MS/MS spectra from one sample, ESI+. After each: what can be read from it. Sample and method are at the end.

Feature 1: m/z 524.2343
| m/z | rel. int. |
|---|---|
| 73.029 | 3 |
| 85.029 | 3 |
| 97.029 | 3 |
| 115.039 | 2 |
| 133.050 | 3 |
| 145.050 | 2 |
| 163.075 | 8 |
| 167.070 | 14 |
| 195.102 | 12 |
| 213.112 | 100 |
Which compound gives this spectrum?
C22H38NO13+; most likely C22H34O13 as [M+NH4]+. No structure assigned. Likely class: Organooxygen compounds. Retention time: 224 s.
Chance of each structure for C22H34O13 [M+NH4]+: 14% COc1cc(CCCO)cc(OC)c1OC1OC(COC2OCC(O)C(O)C2O)C(O)C(O)C1O (in silico) | 86% something else

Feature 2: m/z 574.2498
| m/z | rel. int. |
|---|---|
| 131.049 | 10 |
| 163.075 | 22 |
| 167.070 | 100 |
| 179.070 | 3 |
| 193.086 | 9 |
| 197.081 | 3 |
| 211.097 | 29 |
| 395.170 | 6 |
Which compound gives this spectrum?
C26H40NO13+; most likely C26H36O13 as [M+NH4]+. No structure assigned. Retention time: 242 s.

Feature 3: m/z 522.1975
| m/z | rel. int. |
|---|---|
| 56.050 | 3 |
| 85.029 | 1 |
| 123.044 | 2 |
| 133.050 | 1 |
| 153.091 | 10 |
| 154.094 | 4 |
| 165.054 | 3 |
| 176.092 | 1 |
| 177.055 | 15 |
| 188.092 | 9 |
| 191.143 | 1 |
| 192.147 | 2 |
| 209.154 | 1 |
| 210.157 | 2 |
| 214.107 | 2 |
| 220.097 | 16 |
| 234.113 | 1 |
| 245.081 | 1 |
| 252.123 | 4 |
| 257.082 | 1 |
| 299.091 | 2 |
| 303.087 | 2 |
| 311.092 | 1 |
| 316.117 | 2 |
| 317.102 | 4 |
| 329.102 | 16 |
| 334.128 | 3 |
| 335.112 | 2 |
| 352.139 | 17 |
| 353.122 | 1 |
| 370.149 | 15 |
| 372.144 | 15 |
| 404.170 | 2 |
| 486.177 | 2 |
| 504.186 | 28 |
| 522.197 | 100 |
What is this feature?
Composition C25H32NO11+; not identified further. Retention time: 234 s.

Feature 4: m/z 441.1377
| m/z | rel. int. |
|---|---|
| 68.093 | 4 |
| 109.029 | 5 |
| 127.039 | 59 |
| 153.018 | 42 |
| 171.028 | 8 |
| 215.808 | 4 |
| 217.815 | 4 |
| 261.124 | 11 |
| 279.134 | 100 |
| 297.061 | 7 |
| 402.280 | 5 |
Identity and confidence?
No annotation. Retention time: 219 s.

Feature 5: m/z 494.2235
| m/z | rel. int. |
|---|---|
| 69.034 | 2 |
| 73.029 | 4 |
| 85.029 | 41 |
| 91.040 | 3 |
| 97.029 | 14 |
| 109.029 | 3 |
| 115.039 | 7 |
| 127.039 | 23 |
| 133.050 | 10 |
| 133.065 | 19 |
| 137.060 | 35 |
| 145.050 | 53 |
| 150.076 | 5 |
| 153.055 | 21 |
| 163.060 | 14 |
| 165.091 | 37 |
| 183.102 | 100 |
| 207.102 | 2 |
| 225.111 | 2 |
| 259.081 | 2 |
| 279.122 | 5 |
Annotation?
C21H36NO12+; most likely C21H32O12 as [M+NH4]+. No structure assigned. Retention time: 223 s.
Chance of each structure for C21H32O12 [M+NH4]+: 17% COc1cc(CCCO)ccc1OC1OC(COC2OCC(O)C(O)C2O)C(O)C(O)C1O (in silico) | 83% something else

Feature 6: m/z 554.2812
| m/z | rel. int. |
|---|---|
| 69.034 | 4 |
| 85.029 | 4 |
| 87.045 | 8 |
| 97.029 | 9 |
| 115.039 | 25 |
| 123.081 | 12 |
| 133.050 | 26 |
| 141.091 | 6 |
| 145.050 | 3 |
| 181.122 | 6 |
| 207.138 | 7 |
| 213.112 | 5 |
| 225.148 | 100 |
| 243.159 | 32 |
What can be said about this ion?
C24H44NO13+; most likely C24H40O13 as [M+NH4]+. No structure assigned. Retention time: 218 s.

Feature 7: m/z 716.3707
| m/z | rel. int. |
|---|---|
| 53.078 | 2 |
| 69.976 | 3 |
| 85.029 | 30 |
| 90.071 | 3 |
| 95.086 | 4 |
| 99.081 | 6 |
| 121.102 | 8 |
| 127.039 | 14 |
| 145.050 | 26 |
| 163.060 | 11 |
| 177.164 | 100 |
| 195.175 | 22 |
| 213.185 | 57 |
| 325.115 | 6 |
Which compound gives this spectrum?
C31H58NO17+; most likely C31H54O17 as [M+NH4]+. No structure assigned. Retention time: 226 s.

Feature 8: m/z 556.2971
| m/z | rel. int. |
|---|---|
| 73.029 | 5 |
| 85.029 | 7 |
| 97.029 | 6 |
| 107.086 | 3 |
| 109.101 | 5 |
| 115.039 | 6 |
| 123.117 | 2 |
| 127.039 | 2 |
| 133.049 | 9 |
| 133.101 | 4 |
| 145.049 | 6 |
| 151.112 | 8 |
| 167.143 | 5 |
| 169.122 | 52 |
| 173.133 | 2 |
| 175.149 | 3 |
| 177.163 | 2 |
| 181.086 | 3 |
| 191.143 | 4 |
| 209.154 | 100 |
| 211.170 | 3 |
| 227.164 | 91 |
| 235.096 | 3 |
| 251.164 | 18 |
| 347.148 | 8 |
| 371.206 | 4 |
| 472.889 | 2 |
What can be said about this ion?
Composition C24H46NO13+; not identified further. Retention time: 241 s.

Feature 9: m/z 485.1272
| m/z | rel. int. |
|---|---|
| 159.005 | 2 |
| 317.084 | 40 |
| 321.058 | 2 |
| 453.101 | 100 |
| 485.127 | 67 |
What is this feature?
C19H26NaO13+; most likely C19H26O13 as [M+Na]+. No structure assigned. Retention time: 239 s.

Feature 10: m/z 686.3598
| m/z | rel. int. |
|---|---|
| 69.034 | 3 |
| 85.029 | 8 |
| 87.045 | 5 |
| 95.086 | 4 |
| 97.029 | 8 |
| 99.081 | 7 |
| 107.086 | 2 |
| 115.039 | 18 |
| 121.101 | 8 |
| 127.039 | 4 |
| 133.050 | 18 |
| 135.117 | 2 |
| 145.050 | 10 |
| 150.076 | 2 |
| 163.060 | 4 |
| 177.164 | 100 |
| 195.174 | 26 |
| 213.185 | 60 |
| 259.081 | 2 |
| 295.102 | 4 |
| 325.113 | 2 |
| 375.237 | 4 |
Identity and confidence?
C30H56NO16+; most likely C30H52O16 as [M+NH4]+. No structure assigned. Likely class: Prenol lipids. Retention time: 235 s.

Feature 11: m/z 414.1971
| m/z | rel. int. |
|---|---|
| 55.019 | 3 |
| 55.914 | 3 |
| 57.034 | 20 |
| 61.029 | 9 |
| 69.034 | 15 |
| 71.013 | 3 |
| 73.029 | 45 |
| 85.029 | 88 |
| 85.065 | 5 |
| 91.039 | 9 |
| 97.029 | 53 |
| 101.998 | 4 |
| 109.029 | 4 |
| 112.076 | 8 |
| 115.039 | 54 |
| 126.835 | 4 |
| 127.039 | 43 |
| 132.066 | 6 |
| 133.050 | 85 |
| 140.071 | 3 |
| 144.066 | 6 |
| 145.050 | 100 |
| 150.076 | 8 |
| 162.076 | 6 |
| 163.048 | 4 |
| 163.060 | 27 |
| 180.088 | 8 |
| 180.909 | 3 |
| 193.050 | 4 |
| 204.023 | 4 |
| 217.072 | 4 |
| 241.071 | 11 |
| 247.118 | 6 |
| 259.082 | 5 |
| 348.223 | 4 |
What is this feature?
C16H32NO11+; most likely C16H28O11 as [M+NH4]+. No structure assigned. Retention time: 221 s.
Chance of each structure for C16H28O11 [M+NH4]+: 13% CC(C)CC(=O)OC1OC(COC2OCC(O)C(O)C2O)C(O)C(O)C1O (in silico) | 6% CCC(C)C(=O)OC1OC(COC2OCC(O)C(O)C2O)C(O)C(O)C1O | 81% something else

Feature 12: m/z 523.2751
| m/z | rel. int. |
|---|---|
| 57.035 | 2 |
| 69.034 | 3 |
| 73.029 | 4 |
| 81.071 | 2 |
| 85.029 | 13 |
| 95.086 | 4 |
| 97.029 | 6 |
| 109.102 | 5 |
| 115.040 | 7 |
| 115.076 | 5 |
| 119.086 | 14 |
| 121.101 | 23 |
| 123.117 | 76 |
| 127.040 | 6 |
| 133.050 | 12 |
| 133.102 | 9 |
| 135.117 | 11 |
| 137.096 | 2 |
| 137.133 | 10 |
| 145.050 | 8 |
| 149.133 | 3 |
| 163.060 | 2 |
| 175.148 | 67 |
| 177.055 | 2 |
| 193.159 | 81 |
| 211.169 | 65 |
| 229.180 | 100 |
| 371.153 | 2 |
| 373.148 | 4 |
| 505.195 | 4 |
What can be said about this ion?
C24H43O12+; most likely C24H42O12 as [M+H]+. No structure assigned. Retention time: 233 s.

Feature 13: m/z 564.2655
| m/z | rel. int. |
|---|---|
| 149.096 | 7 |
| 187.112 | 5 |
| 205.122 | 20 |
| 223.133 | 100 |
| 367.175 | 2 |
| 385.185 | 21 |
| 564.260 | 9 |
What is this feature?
C25H42NO13+; most likely C25H38O13 as [M+NH4]+. No structure assigned. Retention time: 240 s.

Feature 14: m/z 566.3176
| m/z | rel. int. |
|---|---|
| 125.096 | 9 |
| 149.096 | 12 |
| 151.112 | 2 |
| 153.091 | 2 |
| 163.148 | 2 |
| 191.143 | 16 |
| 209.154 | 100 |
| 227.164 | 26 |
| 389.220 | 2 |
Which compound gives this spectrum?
C26H48NO12+; most likely C26H44O12 as [M+NH4]+. No structure assigned. Retention time: 227 s.

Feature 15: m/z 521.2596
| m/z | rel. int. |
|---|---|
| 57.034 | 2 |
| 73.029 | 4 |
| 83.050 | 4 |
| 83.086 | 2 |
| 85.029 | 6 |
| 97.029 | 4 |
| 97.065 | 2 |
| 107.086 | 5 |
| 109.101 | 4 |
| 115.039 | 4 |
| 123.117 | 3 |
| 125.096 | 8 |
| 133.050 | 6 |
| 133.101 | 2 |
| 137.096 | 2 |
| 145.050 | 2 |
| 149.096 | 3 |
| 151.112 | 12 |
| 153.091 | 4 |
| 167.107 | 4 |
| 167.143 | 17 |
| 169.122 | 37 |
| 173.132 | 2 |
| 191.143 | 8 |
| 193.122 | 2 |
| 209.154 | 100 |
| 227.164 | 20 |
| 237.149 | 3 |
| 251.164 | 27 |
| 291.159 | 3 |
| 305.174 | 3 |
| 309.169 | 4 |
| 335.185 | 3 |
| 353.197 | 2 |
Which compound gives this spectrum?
C24H41O12+; most likely C24H40O12 as [M+H]+. No structure assigned. Retention time: 239 s.

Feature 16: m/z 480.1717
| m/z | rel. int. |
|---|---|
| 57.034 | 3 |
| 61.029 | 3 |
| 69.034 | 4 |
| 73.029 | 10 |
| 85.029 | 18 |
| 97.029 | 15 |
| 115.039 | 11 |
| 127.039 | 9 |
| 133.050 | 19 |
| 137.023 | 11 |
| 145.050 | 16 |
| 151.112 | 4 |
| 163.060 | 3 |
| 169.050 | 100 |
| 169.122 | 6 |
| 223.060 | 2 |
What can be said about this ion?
Level 3: related to the [M+NH4]+ ion of Gaultherin, COC(=O)c1ccccc1OC1OC(COC2OCC(O)C(O)C2O)C(O)C(O)C1O, with +O (+15.9949 Da). So [M+NH4]+ of C19H26O13. Suggests an extra oxygen (hydroxylated or oxidized form). The scaffold is a hypothesis. Retention time: 240 s.

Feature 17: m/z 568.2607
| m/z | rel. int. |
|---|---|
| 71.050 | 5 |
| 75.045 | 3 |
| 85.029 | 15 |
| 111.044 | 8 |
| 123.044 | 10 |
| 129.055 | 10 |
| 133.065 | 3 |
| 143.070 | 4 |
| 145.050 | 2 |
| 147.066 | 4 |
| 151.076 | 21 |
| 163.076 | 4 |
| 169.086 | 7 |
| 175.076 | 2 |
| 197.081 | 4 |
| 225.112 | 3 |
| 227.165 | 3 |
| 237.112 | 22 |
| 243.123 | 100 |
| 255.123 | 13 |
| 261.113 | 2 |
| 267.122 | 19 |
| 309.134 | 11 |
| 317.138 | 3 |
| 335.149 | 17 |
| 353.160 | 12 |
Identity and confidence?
C24H42NO14+; most likely C24H38O14 as [M+NH4]+. No structure assigned. Retention time: 220 s.

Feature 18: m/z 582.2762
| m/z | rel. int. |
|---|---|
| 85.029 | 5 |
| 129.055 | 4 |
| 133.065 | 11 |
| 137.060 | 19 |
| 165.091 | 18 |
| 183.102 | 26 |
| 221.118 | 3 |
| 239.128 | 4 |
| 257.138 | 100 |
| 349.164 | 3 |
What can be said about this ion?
C25H44NO14+; most likely C25H40O14 as [M+NH4]+. No structure assigned. Retention time: 230 s.

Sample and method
Species: Neolitsea sericea
MS platform: Orbitrap Fusion
Study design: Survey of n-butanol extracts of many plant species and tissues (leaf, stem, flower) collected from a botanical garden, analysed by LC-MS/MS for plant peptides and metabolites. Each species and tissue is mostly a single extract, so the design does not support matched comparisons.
Setting: botanical garden, adult live plants
Material: leaf
Data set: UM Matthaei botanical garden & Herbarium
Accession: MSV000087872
